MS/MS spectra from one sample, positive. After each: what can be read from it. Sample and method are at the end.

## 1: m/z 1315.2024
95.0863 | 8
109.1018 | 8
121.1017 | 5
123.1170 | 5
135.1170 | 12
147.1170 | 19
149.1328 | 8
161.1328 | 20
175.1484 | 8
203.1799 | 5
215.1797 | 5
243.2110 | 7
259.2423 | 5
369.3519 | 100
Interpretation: [2M+NH4]+ of CE 18:2, C45H76O2. This ion alone may not settle the call. Retention 3.6 min. Energy setting: 30.
Peak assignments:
  95.0863 C7H11+
  109.1018 C8H13+
  121.1017 C9H13+
  123.1170 C9H15+
  135.1170 C10H15+
  147.1170 C11H15+
  149.1328 C11H17+
  161.1328 C12H17+
  175.1484 C13H19+
  203.1799 C15H23+
  215.1797 C16H23+
  243.2110 C18H27+
  259.2423 C19H31+
  369.3519 C27H45+

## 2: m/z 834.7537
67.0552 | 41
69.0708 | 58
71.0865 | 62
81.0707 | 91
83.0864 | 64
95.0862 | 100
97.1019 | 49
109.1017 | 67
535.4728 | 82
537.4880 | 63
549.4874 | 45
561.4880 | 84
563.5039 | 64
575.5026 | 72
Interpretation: triacylglycerol; TG 49:2; C52H96O6; [M+NH4]+. Retention 3.6 min. Energy setting: 30.
Peak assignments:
  67.0552 C5H7+
  69.0708 C5H9+
  71.0865 C5H11+
  81.0707 C6H9+
  83.0864 C6H11+
  95.0862 C7H11+
  97.1019 C7H13+
  109.1017 C8H13+
  535.4728 C34H63O4+
  537.4880 C34H65O4+
  561.4880 C36H65O4+
  563.5039 C36H67O4+

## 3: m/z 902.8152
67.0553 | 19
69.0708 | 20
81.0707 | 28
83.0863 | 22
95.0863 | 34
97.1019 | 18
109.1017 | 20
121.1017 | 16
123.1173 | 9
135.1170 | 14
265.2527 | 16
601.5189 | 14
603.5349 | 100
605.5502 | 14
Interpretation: Lipid: TG 54:3 (C57H104O6, [M+NH4]+). Retention 3.6 min. Energy setting: 30.
Peak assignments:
  67.0553 C5H7+
  69.0708 C5H9+
  81.0707 C6H9+
  83.0863 C6H11+
  95.0863 C7H11+
  97.1019 C7H13+
  109.1017 C8H13+
  121.1017 C9H13+
  123.1173 C9H15+
  135.1170 C10H15+
  265.2527 C18H33O+
  603.5349 C39H71O4+

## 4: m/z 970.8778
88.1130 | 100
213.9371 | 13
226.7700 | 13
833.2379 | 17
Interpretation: The ion is C62H116NO6+. Class: Glycerolipids. Retention 3.6 min. Energy setting: 30.

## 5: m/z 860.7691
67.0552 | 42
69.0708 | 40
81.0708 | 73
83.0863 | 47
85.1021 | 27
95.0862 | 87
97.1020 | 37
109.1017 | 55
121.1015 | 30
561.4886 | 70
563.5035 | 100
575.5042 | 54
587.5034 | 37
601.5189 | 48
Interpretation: Level 3: TG 51:3 | C54H98O6 | [M+NH4]+. Sum composition; the individual chains are not resolved. Retention 3.6 min. Energy setting: 30.
Peak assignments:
  67.0552 C5H7+
  69.0708 C5H9+
  81.0708 C6H9+
  83.0863 C6H11+
  85.1021 C6H13+
  95.0862 C7H11+
  97.1020 C7H13+
  109.1017 C8H13+
  121.1015 C9H13+
  561.4886 C36H65O4+
  563.5035 C36H67O4+
  575.5042 C37H67O4+

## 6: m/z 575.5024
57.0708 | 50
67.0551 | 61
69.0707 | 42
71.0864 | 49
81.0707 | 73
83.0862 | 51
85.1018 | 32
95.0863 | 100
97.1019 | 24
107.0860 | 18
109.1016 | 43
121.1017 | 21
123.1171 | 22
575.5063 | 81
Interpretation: The ion is C37H67O4+. Class: Glycerolipids. Retention 3.6 min. Energy setting: 30.
Peak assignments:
  57.0708 C4H9+
  67.0551 C5H7+
  69.0707 C5H9+
  71.0864 C5H11+
  81.0707 C6H9+
  83.0862 C6H11+
  85.1018 C6H13+
  95.0863 C7H11+
  97.1019 C7H13+
  107.0860 C8H11+
  109.1016 C8H13+
  121.1017 C9H13+
  123.1171 C9H15+
  575.5063 C37H67O4+ (precursor)

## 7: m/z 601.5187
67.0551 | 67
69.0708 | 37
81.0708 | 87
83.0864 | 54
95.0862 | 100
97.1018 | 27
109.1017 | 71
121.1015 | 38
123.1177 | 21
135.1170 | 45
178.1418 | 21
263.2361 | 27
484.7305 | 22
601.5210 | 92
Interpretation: The ion is C39H69O4+. Class: Glycerolipids. Retention 3.6 min. Energy setting: 30.
Peak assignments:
  67.0551 C5H7+
  69.0708 C5H9+
  81.0708 C6H9+
  83.0864 C6H11+
  95.0862 C7H11+
  97.1018 C7H13+
  109.1017 C8H13+
  121.1015 C9H13+
  123.1177 C9H15+
  135.1170 C10H15+
  601.5210 C39H69O4+ (precursor)

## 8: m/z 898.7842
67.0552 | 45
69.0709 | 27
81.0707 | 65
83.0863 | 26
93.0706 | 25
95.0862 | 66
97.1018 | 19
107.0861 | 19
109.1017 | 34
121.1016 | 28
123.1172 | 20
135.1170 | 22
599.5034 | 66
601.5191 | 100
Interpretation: Lipid: TG 54:5 (C57H100O6, [M+NH4]+). Only the total of carbons and double bonds is known. Retention 3.6 min. Energy setting: 30.
Peak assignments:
  67.0552 C5H7+
  69.0709 C5H9+
  81.0707 C6H9+
  83.0863 C6H11+
  93.0706 C7H9+
  95.0862 C7H11+
  97.1018 C7H13+
  107.0861 C8H11+
  109.1017 C8H13+
  121.1016 C9H13+
  123.1172 C9H15+
  135.1170 C10H15+
  601.5191 C39H69O4+

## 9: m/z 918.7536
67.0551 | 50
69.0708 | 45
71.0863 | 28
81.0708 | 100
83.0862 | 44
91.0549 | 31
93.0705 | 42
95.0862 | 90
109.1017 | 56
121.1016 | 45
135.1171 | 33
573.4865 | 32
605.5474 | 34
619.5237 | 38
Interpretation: Tentative composition C59H100NO6+. Retention 3.5 min. Energy setting: 30.
Peak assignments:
  67.0551 C5H7+
  69.0708 C5H9+
  71.0863 C5H11+
  81.0708 C6H9+
  83.0862 C6H11+
  91.0549 C7H7+
  93.0705 C7H9+
  95.0862 C7H11+
  109.1017 C8H13+
  121.1016 C9H13+
  135.1171 C10H15+

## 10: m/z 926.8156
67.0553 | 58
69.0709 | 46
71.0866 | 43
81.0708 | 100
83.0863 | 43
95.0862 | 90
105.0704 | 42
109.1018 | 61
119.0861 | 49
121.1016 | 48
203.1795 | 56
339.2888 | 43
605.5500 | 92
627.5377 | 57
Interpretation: Tentative composition C59H108NO6+. Retention 3.6 min. Energy setting: 30.
Peak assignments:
  67.0553 C5H7+
  69.0709 C5H9+
  71.0866 C5H11+
  81.0708 C6H9+
  83.0863 C6H11+
  95.0862 C7H11+
  105.0704 C8H9+
  109.1018 C8H13+
  119.0861 C9H11+
  121.1016 C9H13+
  203.1795 C15H23+
  627.5377 C41H71O4+

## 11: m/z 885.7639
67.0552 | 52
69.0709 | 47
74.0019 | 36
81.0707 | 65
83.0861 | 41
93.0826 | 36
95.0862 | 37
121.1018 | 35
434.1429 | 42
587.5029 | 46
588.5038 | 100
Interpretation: The ion is C55H101N2O6+. This ion alone may not settle the call. Retention 3.5 min. Energy setting: 30.
Peak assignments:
  67.0552 C5H7+
  69.0709 C5H9+
  81.0707 C6H9+
  83.0861 C6H11+
  95.0862 C7H11+
  121.1018 C9H13+
  587.5029 C33H67N2O6+
  588.5038 C37H66NO4+

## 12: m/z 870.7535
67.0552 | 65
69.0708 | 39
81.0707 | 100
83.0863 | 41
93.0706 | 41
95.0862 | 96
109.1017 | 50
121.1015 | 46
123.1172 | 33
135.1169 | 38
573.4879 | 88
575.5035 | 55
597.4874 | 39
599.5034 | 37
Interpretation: Lipid: TG 52:5 (C55H96O6, [M+NH4]+). Retention 3.5 min. Energy setting: 30.
Peak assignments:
  67.0552 C5H7+
  69.0708 C5H9+
  81.0707 C6H9+
  83.0863 C6H11+
  93.0706 C7H9+
  95.0862 C7H11+
  109.1017 C8H13+
  121.1015 C9H13+
  123.1172 C9H15+
  135.1169 C10H15+
  573.4879 C37H65O4+
  575.5035 C37H67O4+

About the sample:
Species: Homo sapiens
Mass spectrometer: Thermo Q Exactive Orbitrap
Study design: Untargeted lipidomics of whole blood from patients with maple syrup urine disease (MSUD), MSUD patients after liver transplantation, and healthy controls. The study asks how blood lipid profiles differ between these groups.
Sample: material: whole blood; extract: methanol; clinical group: MSUD after liver transplant; method: reversed-phase C18, positive mode; disease state: Pool of MSUD with transplant
Dataset: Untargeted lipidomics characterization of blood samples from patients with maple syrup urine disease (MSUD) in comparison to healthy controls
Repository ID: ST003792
